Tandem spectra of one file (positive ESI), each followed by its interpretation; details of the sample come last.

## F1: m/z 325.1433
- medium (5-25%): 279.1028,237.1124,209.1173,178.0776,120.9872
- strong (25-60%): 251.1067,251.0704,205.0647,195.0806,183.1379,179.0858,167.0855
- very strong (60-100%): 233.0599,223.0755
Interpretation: The ion is C20H21O4+. Confidence 0.99. RT 10.3 min.
Peak assignments: m/z 279.1028 C18H15O3+; m/z 251.1067 C17H15O2+; m/z 251.0704 C16H11O3+; m/z 237.1124 C13H17O4+; m/z 223.0755 C15H11O2+; m/z 209.1173 C12H17O3+; m/z 205.0647 C15H9O+; m/z 195.0806 C14H11O+; m/z 179.0858 C14H11+; m/z 167.0855 C13H11+

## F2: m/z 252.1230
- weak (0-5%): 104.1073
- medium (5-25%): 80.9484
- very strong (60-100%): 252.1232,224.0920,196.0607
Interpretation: The ion is C13H18NO4+. Likely class: Pyridines and derivatives. Confidence 1.00. RT 8.9 min.
Peak assignments: m/z 252.1232 C13H18NO4+ precursor; m/z 224.0920 C11H14NO4+; m/z 196.0607 C9H10NO4+; m/z 104.1073 C5H14NO+

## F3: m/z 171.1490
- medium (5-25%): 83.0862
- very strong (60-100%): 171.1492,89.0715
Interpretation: Likely formula C9H18N2O ([M+H]+, ion C9H19N2O+). Confidence 0.93. RT 10.3 min.
Ranked candidates for C9H18N2O [M+H]+: 2-amino-N-cyclohexylpropanamide, CC(N)C(=O)NC1CCCCC1: 0.06; 2-(methylamino)-N-(1-methylcyclopentyl)acetamide, CNCC(=O)NC1(C)CCCC1: 0.04; 1-Cyclohexyl-3-ethylurea, CCNC(=O)NC1CCCCC1: 0.04; none of these: 0.86
Peak assignments: m/z 171.1492 C9H19N2O+ precursor; m/z 89.0715 C3H9N2O+; m/z 83.0862 C6H11+

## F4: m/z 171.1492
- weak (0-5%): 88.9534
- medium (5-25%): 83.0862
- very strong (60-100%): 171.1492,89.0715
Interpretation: Likely formula C9H18N2O ([M+H]+, ion C9H19N2O+). Confidence 0.92. RT 9.8 min.
Ranked candidates for C9H18N2O [M+H]+: 2-amino-N-cyclohexylpropanamide, CC(N)C(=O)NC1CCCCC1: 0.06; 2-(methylamino)-N-(1-methylcyclopentyl)acetamide, CNCC(=O)NC1(C)CCCC1: 0.04; 1-Cyclohexyl-3-ethylurea, CCNC(=O)NC1CCCCC1: 0.04; none of these: 0.86
Peak assignments: m/z 171.1492 C9H19N2O+ precursor; m/z 89.0715 C3H9N2O+; m/z 83.0862 C6H11+

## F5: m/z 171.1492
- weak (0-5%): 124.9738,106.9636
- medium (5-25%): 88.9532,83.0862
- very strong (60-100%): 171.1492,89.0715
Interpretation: Likely formula C9H18N2O ([M+H]+, ion C9H19N2O+). Confidence 0.92. RT 9.6 min.
Ranked candidates for C9H18N2O [M+H]+: 2-amino-N-cyclohexylpropanamide, CC(N)C(=O)NC1CCCCC1: 0.06; 2-(methylamino)-N-(1-methylcyclopentyl)acetamide, CNCC(=O)NC1(C)CCCC1: 0.04; 1-Cyclohexyl-3-ethylurea, CCNC(=O)NC1CCCCC1: 0.04; none of these: 0.86
Peak assignments: m/z 171.1492 C9H19N2O+ precursor; m/z 89.0715 C3H9N2O+; m/z 83.0862 C6H11+

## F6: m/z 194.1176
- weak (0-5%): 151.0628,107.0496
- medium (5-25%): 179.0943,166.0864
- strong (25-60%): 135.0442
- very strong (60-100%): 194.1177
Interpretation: The ion is C11H16NO2+. Confidence 1.00. RT 9.7 min.
Ranked candidates: Ethyl 4-(dimethylamino)benzoate, CCOC(=O)c1ccc(N(C)C)cc1 as [M+H]+: 0.24; 2-ethoxy-4-[1-hydroxy-2-(methylamino)ethyl]phenol, CCOc1cc(C(O)CNC)ccc1O as [M+H-H2O]+: 0.07; none of these: 0.69
Peak assignments: m/z 194.1177 C11H16NO2+ precursor; m/z 179.0943 C10H13NO2+•; m/z 166.0864 C9H12NO2+; m/z 151.0628 C8H9NO2+•; m/z 135.0442 C8H7O2+; m/z 107.0496 C7H7O+

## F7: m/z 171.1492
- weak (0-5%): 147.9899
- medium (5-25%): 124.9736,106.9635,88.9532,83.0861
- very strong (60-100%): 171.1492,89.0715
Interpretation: Likely formula C9H18N2O ([M+H]+, ion C9H19N2O+). Confidence 0.92. RT 9.2 min.
Ranked candidates for C9H18N2O [M+H]+: 2-amino-N-cyclohexylpropanamide, CC(N)C(=O)NC1CCCCC1: 0.14; 1-Cyclohexyl-3-ethylurea, CCNC(=O)NC1CCCCC1: 0.06; none of these: 0.80
Peak assignments: m/z 171.1492 C9H19N2O+ precursor; m/z 89.0715 C3H9N2O+; m/z 83.0861 C6H11+

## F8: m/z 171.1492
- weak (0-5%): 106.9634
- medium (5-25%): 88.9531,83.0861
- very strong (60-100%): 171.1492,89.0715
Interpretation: Likely formula C9H18N2O ([M+H]+, ion C9H19N2O+). Confidence 0.92. RT 9.7 min.
Ranked candidates for C9H18N2O [M+H]+: 2-amino-N-cyclohexylpropanamide, CC(N)C(=O)NC1CCCCC1: 0.06; 2-(methylamino)-N-(1-methylcyclopentyl)acetamide, CNCC(=O)NC1(C)CCCC1: 0.04; 1-Cyclohexyl-3-ethylurea, CCNC(=O)NC1CCCCC1: 0.04; none of these: 0.86
Peak assignments: m/z 171.1492 C9H19N2O+ precursor; m/z 89.0715 C3H9N2O+; m/z 83.0861 C6H11+

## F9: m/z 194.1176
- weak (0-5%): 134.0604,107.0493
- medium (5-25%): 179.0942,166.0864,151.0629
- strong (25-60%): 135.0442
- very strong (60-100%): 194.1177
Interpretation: The ion is C11H16NO2+. Confidence 1.00. RT 9.6 min.
Ranked candidates: Ethyl 4-(dimethylamino)benzoate, CCOC(=O)c1ccc(N(C)C)cc1 as [M+H]+: 0.24; 2-ethoxy-4-[1-hydroxy-2-(methylamino)ethyl]phenol, CCOc1cc(C(O)CNC)ccc1O as [M+H-H2O]+: 0.07; none of these: 0.69
Peak assignments: m/z 194.1177 C11H16NO2+ precursor; m/z 179.0942 C10H13NO2+•; m/z 166.0864 C9H12NO2+; m/z 151.0629 C8H9NO2+•; m/z 135.0442 C8H7O2+; m/z 134.0604 C8H8NO+; m/z 107.0493 C7H7O+

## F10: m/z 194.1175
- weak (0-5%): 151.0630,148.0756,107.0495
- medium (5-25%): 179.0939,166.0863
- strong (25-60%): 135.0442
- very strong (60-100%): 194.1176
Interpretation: The ion is C11H16NO2+. Confidence 1.00. RT 9.8 min.
Ranked candidates: Ethyl 4-(dimethylamino)benzoate, CCOC(=O)c1ccc(N(C)C)cc1 as [M+H]+: 0.24; 2-ethoxy-4-[1-hydroxy-2-(methylamino)ethyl]phenol, CCOc1cc(C(O)CNC)ccc1O as [M+H-H2O]+: 0.07; none of these: 0.69
Peak assignments: m/z 194.1176 C11H16NO2+ precursor; m/z 179.0939 C10H13NO2+•; m/z 166.0863 C9H12NO2+; m/z 148.0756 C9H10NO+; m/z 135.0442 C8H7O2+; m/z 107.0495 C7H7O+

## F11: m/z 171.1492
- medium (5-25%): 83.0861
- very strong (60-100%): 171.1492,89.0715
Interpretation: Likely formula C9H18N2O ([M+H]+, ion C9H19N2O+). Confidence 0.93. RT 10.0 min.
Ranked candidates for C9H18N2O [M+H]+: 2-amino-N-cyclohexylpropanamide, CC(N)C(=O)NC1CCCCC1: 0.06; 2-(methylamino)-N-(1-methylcyclopentyl)acetamide, CNCC(=O)NC1(C)CCCC1: 0.04; 1-Cyclohexyl-3-ethylurea, CCNC(=O)NC1CCCCC1: 0.04; none of these: 0.86
Peak assignments: m/z 171.1492 C9H19N2O+ precursor; m/z 89.0715 C3H9N2O+; m/z 83.0861 C6H11+

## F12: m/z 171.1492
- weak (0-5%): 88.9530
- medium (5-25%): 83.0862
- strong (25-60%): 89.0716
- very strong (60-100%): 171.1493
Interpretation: Likely formula C9H18N2O ([M+H]+, ion C9H19N2O+). Confidence 0.93. RT 10.0 min.
Ranked candidates for C9H18N2O [M+H]+: 2-amino-N-cyclohexylpropanamide, CC(N)C(=O)NC1CCCCC1: 0.06; 2-(methylamino)-N-(1-methylcyclopentyl)acetamide, CNCC(=O)NC1(C)CCCC1: 0.04; 1-Cyclohexyl-3-ethylurea, CCNC(=O)NC1CCCCC1: 0.04; none of these: 0.86
Peak assignments: m/z 171.1493 C9H19N2O+ precursor; m/z 89.0716 C3H9N2O+; m/z 83.0862 C6H11+

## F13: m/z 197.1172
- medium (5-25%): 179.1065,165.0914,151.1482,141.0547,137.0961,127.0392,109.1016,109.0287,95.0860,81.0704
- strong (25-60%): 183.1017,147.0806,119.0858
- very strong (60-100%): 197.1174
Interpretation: The ion is C11H17O3+. Confidence 0.99. RT 10.0 min.
Peak assignments: m/z 197.1174 C11H17O3+ precursor; m/z 183.1017 C10H15O3+; m/z 179.1065 C11H15O2+; m/z 165.0914 C10H13O2+; m/z 147.0806 C10H11O+; m/z 141.0547 C7H9O3+; m/z 137.0961 C9H13O+; m/z 127.0392 C6H7O3+; m/z 119.0858 C9H11+; m/z 109.1016 C8H13+; m/z 109.0287 C6H5O2+; m/z 95.0860 C7H11+; m/z 81.0704 C6H9+

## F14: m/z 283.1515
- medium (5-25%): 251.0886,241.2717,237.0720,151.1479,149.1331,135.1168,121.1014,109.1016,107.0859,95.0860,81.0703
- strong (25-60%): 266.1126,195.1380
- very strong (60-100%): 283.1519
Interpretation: The ion is C13H24NaO5+. This ion alone may not settle the call. Confidence 0.91. RT 10.1 min.
Peak assignments: m/z 283.1519 C13H24NaO5+ precursor; m/z 195.1380 C12H19O2+; m/z 151.1479 C11H19+; m/z 149.1331 C11H17+; m/z 135.1168 C10H15+; m/z 121.1014 C9H13+; m/z 109.1016 C8H13+; m/z 107.0859 C8H11+; m/z 95.0860 C7H11+; m/z 81.0703 C6H9+

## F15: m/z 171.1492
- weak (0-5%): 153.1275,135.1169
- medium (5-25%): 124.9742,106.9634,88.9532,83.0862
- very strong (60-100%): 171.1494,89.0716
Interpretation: Likely formula C9H18N2O ([M+H]+, ion C9H19N2O+). Confidence 0.92. RT 8.9 min.
Peak assignments: m/z 171.1494 C9H19N2O+ precursor; m/z 89.0716 C3H9N2O+; m/z 83.0862 C6H11+

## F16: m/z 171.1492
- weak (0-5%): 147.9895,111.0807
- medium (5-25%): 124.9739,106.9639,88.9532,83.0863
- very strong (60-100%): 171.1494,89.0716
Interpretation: Likely formula C9H18N2O ([M+H]+, ion C9H19N2O+). Confidence 0.92. RT 9.0 min.
Ranked candidates for C9H18N2O [M+H]+: 2-amino-N-cyclohexylpropanamide, CC(N)C(=O)NC1CCCCC1: 0.14; 1-Cyclohexyl-3-ethylurea, CCNC(=O)NC1CCCCC1: 0.06; none of these: 0.80
Peak assignments: m/z 171.1494 C9H19N2O+ precursor; m/z 111.0807 C7H11O+; m/z 89.0716 C3H9N2O+; m/z 83.0863 C6H11+

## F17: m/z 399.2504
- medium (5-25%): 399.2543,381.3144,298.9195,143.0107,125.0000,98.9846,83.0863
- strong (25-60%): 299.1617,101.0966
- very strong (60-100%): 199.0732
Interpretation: Putatively Tri(butoxyethyl)phosphate (C18H39O7P, [M+H]+): CCCCOCCOP(=O)(OCCOCCCC)OCCOCCCC. RT 10.6 min.
Peak assignments: m/z 399.2543 C18H40O7P+ precursor; m/z 299.1617 C12H28O6P+; m/z 199.0732 C6H16O5P+; m/z 143.0107 C2H8O5P+; m/z 125.0000 C2H6O4P+; m/z 101.0966 C6H13O+; m/z 98.9846 H4O4P+; m/z 83.0863 C6H11+

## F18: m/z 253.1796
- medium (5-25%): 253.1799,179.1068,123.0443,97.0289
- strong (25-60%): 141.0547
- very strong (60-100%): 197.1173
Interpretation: Likely formula C15H24O3 ([M+H]+, ion C15H25O3+). Confidence 0.94. RT 9.9 min.
Ranked candidates for C15H24O3 [M+H]+: 5,7-ditert-butyl-8-oxabicyclo[3.2.1]octane-3,6-dione, CC(C)(C)C1C(=O)C2(C(C)(C)C)CC(=O)CC1O2: 0.09; CC(C)(C)CC(=O)C=CC=CC(=O)OC(C)(C)C (in silico): 0.04; none of these: 0.87
Peak assignments: m/z 253.1799 C15H25O3+ precursor; m/z 197.1173 C11H17O3+; m/z 179.1068 C11H15O2+; m/z 141.0547 C7H9O3+; m/z 123.0443 C7H7O2+; m/z 97.0289 C5H5O2+

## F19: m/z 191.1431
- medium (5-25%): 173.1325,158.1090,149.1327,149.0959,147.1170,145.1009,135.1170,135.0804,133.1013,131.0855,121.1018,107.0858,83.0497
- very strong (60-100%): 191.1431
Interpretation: The ion is C13H19O+. Confidence 1.00. RT 9.6 min.
Peak assignments: m/z 191.1431 C13H19O+ precursor; m/z 173.1325 C13H17+; m/z 158.1090 C12H14+•; m/z 149.1327 C11H17+; m/z 149.0959 C10H13O+; m/z 147.1170 C11H15+; m/z 145.1009 C11H13+; m/z 135.1170 C10H15+; m/z 135.0804 C9H11O+; m/z 133.1013 C10H13+; m/z 131.0855 C10H11+; m/z 121.1018 C9H13+; m/z 107.0858 C8H11+; m/z 83.0497 C5H7O+

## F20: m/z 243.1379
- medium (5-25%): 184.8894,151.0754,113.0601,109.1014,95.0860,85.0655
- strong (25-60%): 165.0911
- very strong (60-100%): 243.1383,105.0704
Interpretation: The ion is C16H19O2+. Confidence 1.00. RT 10.4 min.
Peak assignments: m/z 243.1383 C16H19O2+ precursor; m/z 165.0911 C10H13O2+; m/z 151.0754 C9H11O2+; m/z 113.0601 C6H9O2+; m/z 109.1014 C8H13+; m/z 105.0704 C8H9+; m/z 95.0860 C7H11+; m/z 85.0655 C5H9O+

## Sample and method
Source given for the study: environmental samples
Instrument: Q Exactive
Setting: surface seawater, pier
Material: seawater dissolved organic matter
Method: acidic mobile phase
Project: 2D-DOM I
Keywords: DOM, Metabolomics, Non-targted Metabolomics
